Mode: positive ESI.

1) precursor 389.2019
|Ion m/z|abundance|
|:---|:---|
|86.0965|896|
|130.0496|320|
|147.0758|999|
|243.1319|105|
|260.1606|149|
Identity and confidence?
Fragments: 147.0758 C5H11N2O3+, 130.0496 C5H8NO3+, 86.0965 C5H12N+. Ion C16H29N4O7+, likely [M+H]+ of C16H28N4O7; structure open. RT 3.0 min.
Structure candidates for C16H28N4O7 [M+H]+, most likely first: CC(C)CC(NC(=O)CCC(N)C(=O)O)C(=O)NC(CCC(N)=O)C(=O)O (in silico) 15%; something else 85%

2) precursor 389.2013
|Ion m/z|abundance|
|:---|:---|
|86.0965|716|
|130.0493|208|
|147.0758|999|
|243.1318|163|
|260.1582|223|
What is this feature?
Fragments: 147.0758 C5H11N2O3+, 130.0493 C5H8NO3+, 86.0965 C5H12N+. Ion C16H29N4O7+, likely [M+H]+ of C16H28N4O7; structure open. Likely class: Carboxylic acids and derivatives. RT 3.5 min.
Structure candidates for C16H28N4O7 [M+H]+, most likely first: CC(C)CC(NC(=O)CCC(N)C(=O)O)C(=O)NC(CCC(N)=O)C(=O)O (in silico) 15%; something else 85%

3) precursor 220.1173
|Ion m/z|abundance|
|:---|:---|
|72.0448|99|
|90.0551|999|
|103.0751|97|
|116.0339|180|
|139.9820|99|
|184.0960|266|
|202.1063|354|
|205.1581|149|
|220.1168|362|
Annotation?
Fragment formulas: 202.1063 C9H16NO4+, 184.0960 C9H14NO3+, 116.0339 C4H6NO3+, 103.0751 C5H11O2+, 90.0551 C3H8NO2+, 72.0448 C3H6NO+. pantothenic acid, C9H17NO5, [M+H]+, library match (level 2). SMILES CC(C)(CO)C(O)C(=O)NCCC(=O)O Isomers are not excluded. RT 3.5 min.

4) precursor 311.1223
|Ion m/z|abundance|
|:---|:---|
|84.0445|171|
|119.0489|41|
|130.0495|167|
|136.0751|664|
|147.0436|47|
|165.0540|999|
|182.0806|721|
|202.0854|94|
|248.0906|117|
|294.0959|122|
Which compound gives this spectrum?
Peaks explained: 182.0806 C9H12NO3+, 165.0540 C9H9O3+, 136.0751 C8H10NO+, 84.0445 C4H6NO+. Putatively Glutamyltyrosine (C14H18N2O6, [M+H]+): N(=C(O)CCC(N)C(=O)O)C(Cc1ccc(O)cc1)C(=O)O. RT 3.7 min.

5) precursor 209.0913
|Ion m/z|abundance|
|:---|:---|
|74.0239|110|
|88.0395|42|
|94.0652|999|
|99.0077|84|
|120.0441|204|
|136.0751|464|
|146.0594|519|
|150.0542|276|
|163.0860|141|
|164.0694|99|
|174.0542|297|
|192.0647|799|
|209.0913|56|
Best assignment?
Peaks explained: 192.0647 C10H10NO3+, 146.0594 C9H8NO+, 94.0652 C6H8N+. [M+H]+ of Kynurenine (C10H12N2O3); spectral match. Nc1ccccc1C(=O)CC(N)C(=O)O. RT 7.4 min.

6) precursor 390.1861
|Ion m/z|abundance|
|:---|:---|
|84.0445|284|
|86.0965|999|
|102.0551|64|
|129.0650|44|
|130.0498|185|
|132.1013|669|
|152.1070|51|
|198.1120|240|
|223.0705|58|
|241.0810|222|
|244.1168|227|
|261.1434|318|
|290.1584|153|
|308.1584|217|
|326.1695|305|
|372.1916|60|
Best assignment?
Fragment formulas: 326.1695 C15H24N3O5+, 261.1434 C11H21N2O5+, 198.1120 C10H16NO3+, 132.1013 C6H14NO2+, 86.0965 C5H12N+, 84.0445 C4H6NO+. Ion C16H28N3O8+, likely [M+H]+ of C16H27N3O8; structure open. RT 8.9 min.
Structure candidates for C16H27N3O8 [M+H]+, most likely first: CC(C)CC(NC(=O)CCC(NC(=O)CCC(N)C(=O)O)C(=O)O)C(=O)O (in silico) 19%; something else 81%

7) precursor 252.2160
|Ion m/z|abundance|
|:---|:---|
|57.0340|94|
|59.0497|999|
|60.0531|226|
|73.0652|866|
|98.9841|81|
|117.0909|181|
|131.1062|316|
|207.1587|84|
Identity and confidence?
Peaks explained: 207.1587 C10H23O4+, 131.1062 C7H15O2+, 117.0909 C6H13O2+, 73.0652 C4H9O+, 59.0497 C3H7O+, 57.0340 C3H5O+. Ion C12H30NO4+, likely [M+NH4]+ of C12H26O4; structure open. RT 10.6 min.

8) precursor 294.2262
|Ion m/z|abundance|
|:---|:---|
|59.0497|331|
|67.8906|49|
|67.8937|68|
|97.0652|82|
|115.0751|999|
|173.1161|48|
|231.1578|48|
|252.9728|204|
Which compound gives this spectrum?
Fragments: 115.0751 C6H11O2+, 59.0497 C3H7O+. Ion C14H32NO5+, likely [M+NH4]+ of C14H28O5; structure open. RT 10.8 min.

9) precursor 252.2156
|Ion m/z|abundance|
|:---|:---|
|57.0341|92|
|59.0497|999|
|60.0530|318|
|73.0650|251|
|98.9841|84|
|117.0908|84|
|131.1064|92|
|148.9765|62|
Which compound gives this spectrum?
Peaks explained: 73.0650 C4H9O+, 59.0497 C3H7O+. Ion C12H30NO4+, likely [M+NH4]+ of C12H26O4; structure open. RT 10.9 min.

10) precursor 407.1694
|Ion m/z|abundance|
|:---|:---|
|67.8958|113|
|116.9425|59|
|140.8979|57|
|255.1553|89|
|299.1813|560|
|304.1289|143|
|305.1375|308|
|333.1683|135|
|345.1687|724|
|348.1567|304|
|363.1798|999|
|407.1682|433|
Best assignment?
Not annotated. RT 12.0 min.

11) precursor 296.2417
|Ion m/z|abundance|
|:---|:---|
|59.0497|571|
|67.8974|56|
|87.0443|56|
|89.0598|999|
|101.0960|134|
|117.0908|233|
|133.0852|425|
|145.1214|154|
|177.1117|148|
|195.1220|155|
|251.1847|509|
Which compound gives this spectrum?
Main product ions: 251.1847 C12H27O5+, 89.0598 C4H9O2+, 59.0497 C3H7O+. Ion C14H34NO5+, likely [M+NH4]+ of C14H30O5; structure open. RT 12.2 min.
Structure candidates for C14H30O5 [M+NH4]+, most likely first: 1-[2-[2-[2-(2-ethoxyethoxy)ethoxy]ethoxy]ethoxy]butane, CCCCOCCOCCOCCOCCOCC 48%; something else 52%

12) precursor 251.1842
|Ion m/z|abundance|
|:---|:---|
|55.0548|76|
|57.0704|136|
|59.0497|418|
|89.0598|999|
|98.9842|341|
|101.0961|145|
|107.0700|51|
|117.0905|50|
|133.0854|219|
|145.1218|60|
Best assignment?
Assigned ions: 133.0854 C6H13O3+, 101.0961 C6H13O+, 89.0598 C4H9O2+, 59.0497 C3H7O+. Composition C12H27O5+; not identified further. May be an in-source fragment. RT 12.2 min.

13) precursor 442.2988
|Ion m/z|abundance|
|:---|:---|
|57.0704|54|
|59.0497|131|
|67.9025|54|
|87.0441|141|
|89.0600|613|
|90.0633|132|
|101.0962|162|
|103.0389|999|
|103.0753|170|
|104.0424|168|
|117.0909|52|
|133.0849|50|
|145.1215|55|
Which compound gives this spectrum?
Fragment formulas: 103.0753 C5H11O2+, 103.0389 C4H7O3+, 101.0962 C6H13O+, 89.0600 C4H9O2+, 87.0441 C4H7O2+, 59.0497 C3H7O+. Ion C20H44NO9+, likely [M+NH4]+ of C20H40O9; structure open. Likely class: Carboxylic acids and derivatives. RT 13.2 min.

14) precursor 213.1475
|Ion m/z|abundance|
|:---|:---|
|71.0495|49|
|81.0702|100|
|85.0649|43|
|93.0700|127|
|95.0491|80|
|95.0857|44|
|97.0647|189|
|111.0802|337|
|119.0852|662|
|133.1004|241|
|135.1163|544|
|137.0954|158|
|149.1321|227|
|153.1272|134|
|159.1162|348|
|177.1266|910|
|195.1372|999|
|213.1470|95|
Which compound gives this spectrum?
Fragment formulas: 195.1372 C12H19O2+, 177.1266 C12H17O+, 135.1163 C10H15+, 119.0852 C9H11+. Level 3: related to the [M+H]+ ion of Loliolide, CC1(C)CC(O)CC2(C)OC(=O)C=C12, with +CH4 (+16.0313 Da). Ion C12H21O3+, neutral C12H20O3. The link is tentative. RT 14.2 min.

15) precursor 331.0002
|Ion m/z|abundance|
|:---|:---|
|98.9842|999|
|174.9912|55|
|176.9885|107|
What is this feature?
Unknown. RT 14.3 min.

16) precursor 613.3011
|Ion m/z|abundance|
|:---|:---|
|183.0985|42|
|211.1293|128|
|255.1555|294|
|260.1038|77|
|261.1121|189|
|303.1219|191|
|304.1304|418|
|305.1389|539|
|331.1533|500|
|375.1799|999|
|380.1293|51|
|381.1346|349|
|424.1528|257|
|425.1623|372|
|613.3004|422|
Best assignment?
No confident match or formula. RT 14.6 min.

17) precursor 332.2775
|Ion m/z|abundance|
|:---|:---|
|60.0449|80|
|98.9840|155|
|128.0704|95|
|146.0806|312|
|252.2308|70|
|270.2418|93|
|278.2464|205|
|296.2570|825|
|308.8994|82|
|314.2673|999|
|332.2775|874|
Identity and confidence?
Assigned ions: 314.2673 C18H36NO3+, 296.2570 C18H34NO2+, 278.2464 C18H32NO+, 146.0806 C6H12NO3+. Ion C18H38NO4+, likely [M+H]+ of C18H37NO4; structure open. RT 15.0 min.
Structure candidates for C18H37NO4 [M+H]+, most likely first: CCCCCCCCCCCCC(O)C1NC(CO)C(O)C1O 21%; batzellaside A, CCCCCCCCCCC(O)CC1CC(O)C(O)C(CO)N1 18%; 1-dodecyl-2-(hydroxymethyl)piperidine-3,4,5-triol, CCCCCCCCCCCCN1CC(O)C(O)C(O)C1CO 7%; CCCCCCCCCCC(O)CC1NC(CO)C(O)CC1O (in silico) 3%; something else 51%

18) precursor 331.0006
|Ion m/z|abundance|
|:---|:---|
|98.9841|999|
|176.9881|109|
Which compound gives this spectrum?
Unassigned. RT 15.1 min.

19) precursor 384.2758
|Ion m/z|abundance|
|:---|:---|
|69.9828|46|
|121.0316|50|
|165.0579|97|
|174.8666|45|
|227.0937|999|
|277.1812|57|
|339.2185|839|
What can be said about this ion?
Unknown. RT 15.2 min.

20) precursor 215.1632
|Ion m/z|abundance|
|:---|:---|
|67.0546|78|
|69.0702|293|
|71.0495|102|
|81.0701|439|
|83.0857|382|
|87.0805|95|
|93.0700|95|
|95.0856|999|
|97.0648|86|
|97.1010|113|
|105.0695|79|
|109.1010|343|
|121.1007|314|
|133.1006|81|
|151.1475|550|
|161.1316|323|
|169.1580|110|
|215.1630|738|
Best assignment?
Fragments: 161.1316 C12H17+, 151.1475 C11H19+, 109.1010 C8H13+, 95.0856 C7H11+, 83.0857 C6H11+, 81.0701 C6H9+. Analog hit: Dodecanedioic acid | O=C(O)CCCCCCCCCCC(=O)O | [M+H-H2O]+ | delta +2.0157 | +H2. Ion formula C12H23O3+. Likely change: two more hydrogens (a reduced form). The scaffold is a hypothesis. RT 15.6 min.

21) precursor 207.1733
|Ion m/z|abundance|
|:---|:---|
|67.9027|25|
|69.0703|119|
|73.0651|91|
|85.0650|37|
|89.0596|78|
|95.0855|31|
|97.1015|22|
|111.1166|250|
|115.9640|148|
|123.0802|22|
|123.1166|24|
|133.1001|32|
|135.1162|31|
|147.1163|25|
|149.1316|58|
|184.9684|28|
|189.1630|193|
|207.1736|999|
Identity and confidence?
Fragment formulas: 189.1630 C14H21+, 111.1166 C8H15+. Composition C14H23O+; not identified further. RT 15.6 min.

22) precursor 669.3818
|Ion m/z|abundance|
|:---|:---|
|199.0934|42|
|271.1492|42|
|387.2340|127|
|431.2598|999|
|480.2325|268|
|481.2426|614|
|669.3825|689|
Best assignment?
Not annotated. RT 15.6 min.

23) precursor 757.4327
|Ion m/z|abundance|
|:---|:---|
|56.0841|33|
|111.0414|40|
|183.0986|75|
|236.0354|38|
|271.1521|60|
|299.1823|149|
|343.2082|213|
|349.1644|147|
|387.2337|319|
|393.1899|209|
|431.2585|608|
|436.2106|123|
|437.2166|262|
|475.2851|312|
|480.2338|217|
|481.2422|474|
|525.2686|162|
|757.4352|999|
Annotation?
No annotation. RT 15.7 min.

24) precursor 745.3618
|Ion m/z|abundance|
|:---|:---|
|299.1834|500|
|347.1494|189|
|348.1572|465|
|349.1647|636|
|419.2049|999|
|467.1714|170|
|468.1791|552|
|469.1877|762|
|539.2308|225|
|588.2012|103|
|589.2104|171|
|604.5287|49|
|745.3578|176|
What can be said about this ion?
No annotation. RT 16.5 min.

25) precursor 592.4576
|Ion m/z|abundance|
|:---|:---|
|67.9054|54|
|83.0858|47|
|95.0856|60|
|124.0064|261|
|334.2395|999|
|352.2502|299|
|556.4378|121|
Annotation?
Fragments: 556.4378 C32H62NO4S+, 352.2502 C17H38NO4S+, 334.2395 C17H36NO3S+, 124.0064 C2H6NO3S+. Ion C32H66NO6S+, likely [M+H]+ of C32H65NO6S; structure open. RT 16.5 min.
Structure candidates for C32H65NO6S [M+H]+, most likely first: CC(C)CCCCCCCCCCCC(O)C(CS(=O)(=O)O)NC(=O)C(O)CCCCCCCCCCC(C)C 23%; CCCCCCCCCCCCCCC(O)C(CS(=O)(=O)O)NC(=O)C(O)CCCCCCCCCCCCC 3%; something else 74%

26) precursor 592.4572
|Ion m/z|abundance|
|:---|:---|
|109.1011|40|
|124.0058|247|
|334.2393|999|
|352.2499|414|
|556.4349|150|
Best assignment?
Assigned ions: 352.2499 C17H38NO4S+, 334.2393 C17H36NO3S+, 124.0058 C2H6NO3S+, 109.1011 C8H13+. Ion C32H66NO6S+, likely [M+H]+ of C32H65NO6S; structure open. RT 16.7 min.
Structure candidates for C32H65NO6S [M+H]+, most likely first: CC(C)CCCCCCCCCCCC(O)C(CS(=O)(=O)O)NC(=O)C(O)CCCCCCCCCCC(C)C 23%; CCCCCCCCCCCCCCC(O)C(CS(=O)(=O)O)NC(=O)C(O)CCCCCCCCCCCCC 3%; something else 74%

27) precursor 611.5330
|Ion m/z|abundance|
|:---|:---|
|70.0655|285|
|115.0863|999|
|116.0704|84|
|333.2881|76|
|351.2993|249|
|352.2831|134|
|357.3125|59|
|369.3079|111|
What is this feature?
Assigned ions: 352.2831 C21H38NO3+, 351.2993 C21H39N2O2+, 115.0863 C5H11N2O+, 70.0655 C4H8N+. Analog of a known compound (CCCCCCCCCCCCCCC(=O)OC(CCCCCCC)CCCCCCC(=O)NC(CCCN)C(=O)O); mass difference +14.0157, +CH2. That gives C36H70N2O5 ([M+H]+). Likely change: one more CH2 (methylated form or homolog). The scaffold is a hypothesis. RT 16.8 min.

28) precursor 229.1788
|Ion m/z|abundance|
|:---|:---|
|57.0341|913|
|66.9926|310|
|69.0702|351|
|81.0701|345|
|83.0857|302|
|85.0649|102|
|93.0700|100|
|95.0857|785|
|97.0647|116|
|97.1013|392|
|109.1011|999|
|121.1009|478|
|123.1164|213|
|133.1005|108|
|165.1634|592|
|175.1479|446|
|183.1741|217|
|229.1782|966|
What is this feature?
Peaks explained: 109.1011 C8H13+, 57.0341 C3H5O+. Ion C13H25O3+, likely [M+H]+ of C13H24O3; structure open. RT 16.9 min.
Structure candidates for C13H24O3 [M+H]+, most likely first: 12-keto tridecanoic acid, CC(=O)CCCCCCCCCCC(=O)O 15%; something else 85%

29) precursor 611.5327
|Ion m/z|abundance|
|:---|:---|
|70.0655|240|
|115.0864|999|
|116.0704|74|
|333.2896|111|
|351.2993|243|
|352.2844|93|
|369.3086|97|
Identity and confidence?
Assigned ions: 352.2844 C21H38NO3+, 351.2993 C21H39N2O2+, 333.2896 C21H37N2O+, 116.0704 C5H10NO2+, 115.0864 C5H11N2O+, 70.0655 C4H8N+. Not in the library, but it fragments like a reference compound (CCCCCCCCCCCCCCC(=O)OC(CCCCCCC)CCCCCCC(=O)NC(CCCN)C(=O)O) offset by +14.0157 = +CH2. Ion C36H71N2O5+, neutral C36H70N2O5. Probably one more CH2 (methylated form or homolog); the site is not known. The link is tentative. RT 17.0 min.

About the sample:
Organism or sample type: Rhodococcus fascians
Mass spectrometer: Q Exactive Plus
Preparation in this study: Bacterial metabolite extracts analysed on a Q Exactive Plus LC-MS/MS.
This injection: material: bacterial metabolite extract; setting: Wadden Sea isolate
Project: microbeMASST submission MPI Bremen
Repository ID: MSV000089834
